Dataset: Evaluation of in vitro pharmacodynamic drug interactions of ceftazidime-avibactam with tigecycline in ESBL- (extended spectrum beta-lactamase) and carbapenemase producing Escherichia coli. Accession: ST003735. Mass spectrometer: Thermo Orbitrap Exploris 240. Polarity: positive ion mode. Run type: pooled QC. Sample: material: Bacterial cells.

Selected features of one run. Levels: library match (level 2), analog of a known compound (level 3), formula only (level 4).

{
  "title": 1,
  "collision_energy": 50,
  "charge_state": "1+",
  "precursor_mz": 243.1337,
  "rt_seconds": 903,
  "peak_list": [[58.0652, 0.16, "C3H8N+"], [70.0648, 0.39, "C4H8N+"], [84.0806, 0.91, "C5H10N+"], [86.0965, 0.20, "C5H12N+"], [98.0598, 0.19, "C5H8NO+"], [98.0963, 1.00, "C6H12N+"]]
}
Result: Ion formula C11H19N2O4+; adduct and structure open.

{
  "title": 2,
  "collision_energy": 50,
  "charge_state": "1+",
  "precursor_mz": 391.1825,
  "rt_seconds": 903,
  "peak_list": [[70.0652, 0.14, "C4H8N+"], [82.0650, 0.21, "C5H8N+"], [84.0445, 0.25, "C4H6NO+"], [84.0809, 0.30, "C5H10N+"], [98.0835, 0.11], [128.0704, 1.00, "C6H10NO2+"], [191.1027, 0.18, "C7H15N2O4+"], [302.0456, 0.12], [378.2719, 0.15]]
}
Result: C15H27N4O8+; most likely C15H26N4O8 as [M+H]+. No structure assigned.
Structure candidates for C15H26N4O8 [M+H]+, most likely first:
alanyl-gamma-glutamyl-meso-diaminopimelic acid, CC(N)C(=O)NC(CCC(=O)NC(CCCC(N)C(=O)O)C(=O)O)C(=O)O 8%
CC(N)C(=O)NC(CCC(=O)O)C(=O)NC(CCCC(N)C(=O)O)C(=O)O 3%
not listed 89%

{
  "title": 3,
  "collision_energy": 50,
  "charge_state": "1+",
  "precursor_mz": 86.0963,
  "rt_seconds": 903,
  "peak_list": [[41.0385, 0.06, "C3H5+ (C2H7N lost)"], [42.0337, 0.01, "C2H4N+ (C3H8 lost)"], [43.0542, 0.05, "C3H7+ (C2H5N lost)"], [44.0494, 0.20, "C2H6N+ (C3H6 lost)"], [57.0573, 0.02], [58.0649, 0.01], [69.0334, 0.01], [69.0698, 0.10, "C5H9+ (NH3 lost)"], [86.0963, 1.00, "C5H12N+ precursor"]]
}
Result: Ion formula C5H12N+; adduct and structure open. Possibly formed in the source.

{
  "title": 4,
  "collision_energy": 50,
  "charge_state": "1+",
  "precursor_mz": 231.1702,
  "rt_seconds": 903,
  "peak_list": [[51.0391, 0.02], [55.0542, 0.15, "C4H7+"], [69.0701, 0.08], [70.0651, 0.11, "C4H8N+"], [72.0807, 1.00, "C4H10N+"], [86.0964, 0.81, "C5H12N+"], [121.8866, 0.03], [132.1021, 0.02, "C6H14NO2+ (C5H9NO lost)"], [222.9188, 0.03]]
}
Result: Tentative: ValylIsoleucine (C11H22N2O3, [M+H]+), C(=O)(O)C(NC(=O)C(N)C(C)C)C(C)CC, or a close isomer.

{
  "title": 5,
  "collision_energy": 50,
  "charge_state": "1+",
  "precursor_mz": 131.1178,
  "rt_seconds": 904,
  "peak_list": [[41.0387, 0.12, "C3H5+ (C3H10N2O lost)"], [46.0288, 0.31, "CH4NO+ (C5H11N lost)"], [58.0289, 0.22, "C2H4NO+ (C4H11N lost)"], [63.0776, 0.10], [69.0699, 0.68, "C5H9+ (CH6N2O lost)"], [72.0808, 0.13, "C4H10N+ (C2H5NO lost)"], [84.0806, 0.19, "C5H10N+ (CH5NO lost)"], [85.0841, 0.92], [86.0607, 0.11, "C4H8NO+ (C2H7N lost)"], [86.0964, 1.00, "C5H12N+ (CH3NO lost)"], [103.0544, 0.25], [114.0917, 0.43, "C6H12NO+ (NH3 lost)"], [131.1179, 0.31, "C6H15N2O+ precursor"]]
}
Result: C6H15N2O+; most likely C6H14N2O as [M+H]+. No structure assigned.
Structure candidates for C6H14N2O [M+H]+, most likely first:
N-(5-aminopentyl)formamide, NCCCCCNC=O 45%
not listed 55%

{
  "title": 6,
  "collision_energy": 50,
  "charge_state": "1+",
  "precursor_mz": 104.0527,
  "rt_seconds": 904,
  "peak_list": [[56.0494, 1.00, "C3H6N+ (CH4S lost)"], [57.0335, 0.05], [58.0650, 0.06, "C3H8N+ (CH2S lost)"], [61.0106, 0.56, "C2H5S+ (C2H5N lost)"], [69.0954, 0.03]]
}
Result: Ion formula C4H10NS+; adduct and structure open. Possibly formed in the source.

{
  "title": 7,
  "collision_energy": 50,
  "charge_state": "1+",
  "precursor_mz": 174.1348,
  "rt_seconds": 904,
  "peak_list": [[60.0557, 0.21], [70.0651, 1.00, "C4H8N+"], [97.0762, 0.08, "C5H9N2+ (CH7N3O lost)"], [98.0603, 0.15], [112.0872, 0.09, "C5H10N3+ (CH6N2O lost)"], [114.1031, 0.06, "C5H12N3+ (CH4N2O lost)"], [115.0869, 0.09, "C5H11N2O+ (CH5N3 lost)"], [157.1093, 0.07, "C6H13N4O+ (NH3 lost)"], [174.1342, 0.12, "C6H16N5O+ precursor"]]
}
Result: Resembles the [M+H]+ spectrum of Arginine (N=C(N)NCCCC(N)C(=O)O, m/z 175.1190); the precursor differs by +HN -O. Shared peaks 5, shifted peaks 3. So [M+H]+ of C6H15N5O. The scaffold is a hypothesis.

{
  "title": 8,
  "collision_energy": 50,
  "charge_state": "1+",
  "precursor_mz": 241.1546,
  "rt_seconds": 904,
  "peak_list": [[70.0652, 0.53, "C4H8N+"], [72.0808, 1.00, "C4H10N+"], [75.0346, 0.29], [82.0651, 0.33, "C5H8N+"], [86.0965, 0.47, "C5H12N+"], [86.9880, 0.27]]
}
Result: Ion formula C12H21N2O3+; adduct and structure open. Likely class: Carboxylic acids and derivatives.

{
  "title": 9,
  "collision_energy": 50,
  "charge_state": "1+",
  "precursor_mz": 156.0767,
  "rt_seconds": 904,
  "peak_list": [[83.0604, 0.17, "C4H7N2+ (C2H3NO2 lost)"], [93.0447, 0.08, "C5H5N2+ (CH5NO2 lost)"], [95.0603, 0.10, "C5H7N2+ (CH3NO2 lost)"], [110.0712, 1.00, "C5H8N3+ (CH2O2 lost)"], [140.9419, 0.04]]
}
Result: Ion formula C6H10N3O2+; adduct and structure open.

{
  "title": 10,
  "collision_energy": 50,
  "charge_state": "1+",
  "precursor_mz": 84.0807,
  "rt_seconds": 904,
  "peak_list": [[41.0386, 0.01, "C3H5+ (C2H5N lost)"], [42.0338, 0.01, "C2H4N+ (C3H6 lost)"], [55.0543, 0.02, "C4H7+ (CH3N lost)"], [56.0495, 0.22, "C3H6N+ (C2H4 lost)"], [66.0363, 0.01], [67.0542, 0.02, "C5H7+ (NH3 lost)"], [84.0807, 1.00, "C5H10N+ precursor"]]
}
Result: Ion formula C5H10N+; adduct and structure open. Possibly formed in the source.

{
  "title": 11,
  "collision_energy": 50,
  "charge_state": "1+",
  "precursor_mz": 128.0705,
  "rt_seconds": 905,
  "peak_list": [[55.0543, 0.29, "C4H7+ (C2H3NO2 lost)"], [70.0652, 0.18, "C4H8N+ (C2H2O2 lost)"], [82.0650, 1.00, "C5H8N+ (CH2O2 lost)"], [100.0760, 0.12, "C5H10NO+ (CO lost)"], [128.0705, 0.32, "C6H10NO2+ precursor"]]
}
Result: Ion formula C6H10NO2+; adduct and structure open.
Structure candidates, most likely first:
O=C(O)C1=NCCCC1 as [M+H]+ 31%
Isoguvacine, O=C(O)C1=CCNCC1 as [M+H]+ 7%
O=C(O)C1CCC(O)CN1 as [M+H-H2O]+ 4%
4-Methylene-proline, C=C1CNC(C(=O)O)C1 as [M+H]+ 4%
not listed 54%

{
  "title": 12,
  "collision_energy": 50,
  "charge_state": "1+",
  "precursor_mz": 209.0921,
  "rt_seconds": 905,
  "peak_list": [[54.9026, 0.19], [60.0444, 0.42, "C2H6NO+"], [70.0651, 1.00, "C4H8N+"], [84.0444, 0.67, "C4H6NO+"], [161.8954, 0.19], [181.0962, 0.48, "C9H13N2O2+ (CO lost)"]]
}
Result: Ion formula C10H13N2O3+; adduct and structure open.
Structure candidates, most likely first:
1,7-diazatricyclo[7.3.0.03,7]dodecane-2,6,8-trione, O=C1C2CCC(=O)N2C(=O)C2CCCN12 as [M+H]+ 21%
Cyclo(Pro-Glu), O=C(O)CCC1NC(=O)C2CCCN2C1=O as [M+H-H2O]+ 10%
PyroGlu-Pro, O=C1CCC(C(=O)N2CCCC2C(=O)O)N1 as [M+H-H2O]+ 6%
not listed 63%
